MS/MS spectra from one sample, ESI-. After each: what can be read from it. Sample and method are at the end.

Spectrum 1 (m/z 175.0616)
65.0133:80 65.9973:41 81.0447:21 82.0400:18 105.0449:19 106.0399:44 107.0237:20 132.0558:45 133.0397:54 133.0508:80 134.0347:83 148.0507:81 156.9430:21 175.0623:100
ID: Ion C8H7N4O-, likely [M-H]- of C8H8N4O; structure open. Retention 0.2 min. Collision energy 35.
Peaks: 175.0623 = C8H7N4O- (precursor); 148.0507 = C7H6N3O- (HCN lost); 134.0347 = C6H4N3O- (C2H3N lost); 133.0508 = C6H5N4- (C2H2O lost); 133.0397 = C7H5N2O- (CH2N2 lost); 132.0558 = C7H6N3- (HNCO lost); 107.0237 = C5H3N2O- (C3H4N2 lost); 106.0399 = C5H4N3- (C3H3NO lost); 105.0449 = C6H5N2- (C2H2N2O lost); 82.0400 = C3H4N3- (C5H3NO lost); 81.0447 = C4H5N2- (C4H2N2O lost); 65.9973 = C3NO- (C5H7N3 lost); 65.0133 = C3HN2- (C5H6N2O lost)

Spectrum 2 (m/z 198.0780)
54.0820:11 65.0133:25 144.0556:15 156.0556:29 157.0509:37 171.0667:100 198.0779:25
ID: Ion C10H8N5-, likely [M-H]- of C10H9N5; structure open. Retention 0.5 min. Collision energy 35.
Peaks: 198.0779 = C10H8N5- (precursor); 171.0667 = C9H7N4- (HCN lost); 157.0509 = C8H5N4- (C2H3N lost); 156.0556 = C9H6N3- (CH2N2 lost); 144.0556 = C8H6N3- (C2H2N2 lost); 65.0133 = C3HN2- (C7H7N3 lost)

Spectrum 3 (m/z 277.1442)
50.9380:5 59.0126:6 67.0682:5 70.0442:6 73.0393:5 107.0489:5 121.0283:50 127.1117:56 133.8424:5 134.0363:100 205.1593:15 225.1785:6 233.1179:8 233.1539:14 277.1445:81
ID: C16H22O4, seen as [M-H]-. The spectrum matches Dibutyl phthalate, CCCCOC(=O)c1ccccc1C(=O)OCCCC (MSI level 2). The spectrum does not separate it from MEHP (CCCCC(CC)COC(=O)c1ccccc1C(=O)O). Retention 1.4 min. Collision energy 35.
Peaks: 277.1445 = C16H21O4- (precursor); 134.0363 = C8H6O2-•; 127.1117 = C8H15O- (C8H6O3 lost); 121.0283 = C7H5O2- (C9H16O2 lost); 107.0489 = C7H7O- (C9H14O3 lost)

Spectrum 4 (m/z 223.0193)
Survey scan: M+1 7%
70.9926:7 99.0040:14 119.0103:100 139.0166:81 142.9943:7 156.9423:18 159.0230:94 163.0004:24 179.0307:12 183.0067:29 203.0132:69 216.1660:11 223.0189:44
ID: Ion formula probably C6H5F6O2-. Retention 1.5 min. Collision energy 35.
Peaks: 223.0189 = C6H5F6O2- (precursor); 159.0230 = C5H4F5- (CHFO2 lost); 139.0166 = C5H3F4- (CH2F2O2 lost); 119.0103 = C5H2F3- (CH3F3O2 lost); 99.0040 = C5HF2- (CH4F4O2 lost); 70.9926 = C3FO- (C3H5F5O lost)

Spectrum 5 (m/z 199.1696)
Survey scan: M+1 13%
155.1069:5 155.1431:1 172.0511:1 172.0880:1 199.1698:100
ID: The ion is C12H23O2-. Retention 1.6 min. Collision energy 35.
Peaks: 199.1698 = C12H23O2- (precursor); 155.1431 = C10H19O- (C2H4O lost); 155.1069 = C9H15O2- (C3H8 lost)

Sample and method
Instrument: Q Exactive
Study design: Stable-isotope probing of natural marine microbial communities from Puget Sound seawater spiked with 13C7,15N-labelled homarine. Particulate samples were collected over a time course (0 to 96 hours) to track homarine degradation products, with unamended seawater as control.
Latitude and longitude as deposited: 48.15 N, 123.01 W
Treatment: 13C7,15N-labelled homarine
Time: 12 hours
Material: marine particulate matter on filter
Dose: 90 nM
Method: HILIC negative mode DDA
Setting: Puget Sound seawater, 8 m depth, summer
Project: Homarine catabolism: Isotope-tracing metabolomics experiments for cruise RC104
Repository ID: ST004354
